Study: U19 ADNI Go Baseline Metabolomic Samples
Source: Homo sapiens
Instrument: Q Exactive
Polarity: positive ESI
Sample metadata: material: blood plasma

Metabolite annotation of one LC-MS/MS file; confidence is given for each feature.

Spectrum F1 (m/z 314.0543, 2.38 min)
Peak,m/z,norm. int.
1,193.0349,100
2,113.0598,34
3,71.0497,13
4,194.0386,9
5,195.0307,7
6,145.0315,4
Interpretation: Not annotated.

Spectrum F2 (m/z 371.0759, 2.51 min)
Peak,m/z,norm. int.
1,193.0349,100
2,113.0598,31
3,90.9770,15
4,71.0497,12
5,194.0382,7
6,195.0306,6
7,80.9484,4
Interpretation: Unassigned.

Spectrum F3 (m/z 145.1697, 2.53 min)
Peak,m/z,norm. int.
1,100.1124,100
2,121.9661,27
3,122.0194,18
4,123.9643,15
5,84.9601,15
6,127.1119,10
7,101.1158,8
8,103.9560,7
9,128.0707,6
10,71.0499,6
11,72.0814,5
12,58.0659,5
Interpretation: Likely formula C8H20N2 ([M+H]+, ion C8H21N2+). Likely class: Organonitrogen compounds. Estimated probability 0.91.
Ranked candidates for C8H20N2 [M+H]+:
- N,N'-diethylbutane-1,4-diamine, CCNCCCCNCC 27%
- none of these 73%
Annotated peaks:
- m/z 100.1124 C6H14N+ (loss of C2H7N)
- m/z 72.0814 C4H10N+ (loss of C4H11N)
- m/z 58.0659 C3H8N+ (loss of C5H13N)

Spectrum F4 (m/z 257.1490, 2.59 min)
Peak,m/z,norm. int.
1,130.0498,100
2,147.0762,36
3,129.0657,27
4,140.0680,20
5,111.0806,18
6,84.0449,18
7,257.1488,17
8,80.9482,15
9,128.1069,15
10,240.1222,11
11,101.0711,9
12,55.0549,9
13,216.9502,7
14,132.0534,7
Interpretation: Likely formula C12H20N2O4 ([M+H]+, ion C12H21N2O4+). Likely class: Carboxylic acids and derivatives. Estimated probability 0.72.
Ranked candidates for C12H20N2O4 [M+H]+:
- N(2)-[(2E)-3-methylhex-2-enoyl]-glutamine, CCCC(C)=CC(=O)NC(CCC(N)=O)C(=O)O 17%
- 5-amino-2-(hept-2-enoylamino)-5-oxopentanoic acid, CCCCC=CC(=O)NC(CCC(N)=O)C(=O)O (in silico) 6%
- none of these 77%
Annotated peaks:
- m/z 257.1488 C12H21N2O4+ (precursor)
- m/z 240.1222 C12H18NO4+ (loss of NH3)
- m/z 147.0762 C5H11N2O3+
- m/z 130.0498 C5H8NO3+
- m/z 129.0657 C5H9N2O2+
- m/z 128.1069 C7H14NO+
- m/z 111.0806 C7H11O+
- m/z 101.0711 C4H9N2O+
- m/z 84.0449 C4H6NO+
- m/z 55.0549 C4H7+

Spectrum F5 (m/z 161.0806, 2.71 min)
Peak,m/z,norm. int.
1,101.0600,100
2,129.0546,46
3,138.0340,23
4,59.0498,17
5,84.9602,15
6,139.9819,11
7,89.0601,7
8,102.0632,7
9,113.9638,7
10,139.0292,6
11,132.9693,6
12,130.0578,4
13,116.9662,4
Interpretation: Likely formula C7H12O4 ([M+H]+, ion C7H13O4+). Estimated probability 0.98.
Ranked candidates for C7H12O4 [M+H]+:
- Dimethyl glutarate, COC(=O)CCCC(=O)OC 37%
- Methyl hexanedioate, COC(=O)CCCCC(=O)O 4%
- dimethyl 2-methylbutanedioate, COC(=O)CC(C)C(=O)OC 3%
- none of these 56%
Annotated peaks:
- m/z 129.0546 C6H9O3+ (loss of CH4O)
- m/z 101.0600 C5H9O2+ (loss of C2H4O2)
- m/z 89.0601 C4H9O2+ (loss of C3H4O2)
- m/z 59.0498 C3H7O+

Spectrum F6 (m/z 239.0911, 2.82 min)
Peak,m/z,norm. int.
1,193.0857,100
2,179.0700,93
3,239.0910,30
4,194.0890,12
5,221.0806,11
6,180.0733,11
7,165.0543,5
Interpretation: Likely formula C12H14O5 ([M+H]+, ion C12H15O5+). Estimated probability 0.79.
Ranked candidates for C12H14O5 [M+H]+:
- 3-carboxy-4-methyl-5-propylene-2-furanpropanoic acid, CC=Cc1oc(CCC(=O)O)c(C(=O)O)c1C 40%
- 3,4-dimethyl-5-carboxyethyl-2-furanacrylic acid, Cc1c(C=CC(=O)O)oc(CCC(=O)O)c1C 5%
- none of these 55%
Annotated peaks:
- m/z 239.0910 C12H15O5+ (precursor)
- m/z 221.0806 C12H13O4+ (loss of H2O)
- m/z 193.0857 C11H13O3+ (loss of CH2O2)
- m/z 179.0700 C10H11O3+ (loss of C2H4O2)
- m/z 165.0543 C9H9O3+ (loss of C3H6O2)

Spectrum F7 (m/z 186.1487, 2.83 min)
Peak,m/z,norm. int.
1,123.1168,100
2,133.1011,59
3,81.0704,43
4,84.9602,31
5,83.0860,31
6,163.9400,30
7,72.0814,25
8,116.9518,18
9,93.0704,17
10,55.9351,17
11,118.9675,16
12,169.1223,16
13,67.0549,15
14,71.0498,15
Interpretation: The ion is C10H20NO2+. Estimated probability 1.00.
Annotated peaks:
- m/z 169.1223 C10H17O2+ (loss of NH3)
- m/z 133.1011 C10H13+ (loss of 2 H2O + NH3)
- m/z 123.1168 C9H15+ (loss of CH5NO2)
- m/z 93.0704 C7H9+ (loss of C3H11NO2)
- m/z 83.0860 C6H11+
- m/z 81.0704 C6H9+
- m/z 71.0498 C4H7O+
- m/z 67.0549 C5H7+

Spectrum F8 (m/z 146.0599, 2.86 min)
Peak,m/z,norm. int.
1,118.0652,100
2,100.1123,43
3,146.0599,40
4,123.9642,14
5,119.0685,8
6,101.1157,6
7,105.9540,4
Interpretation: The ion is C9H8NO+. Likely class: Indoles and derivatives. Estimated probability 1.00.
Annotated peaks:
- m/z 146.0599 C9H8NO+ (precursor)
- m/z 118.0652 C8H8N+ (loss of CO)
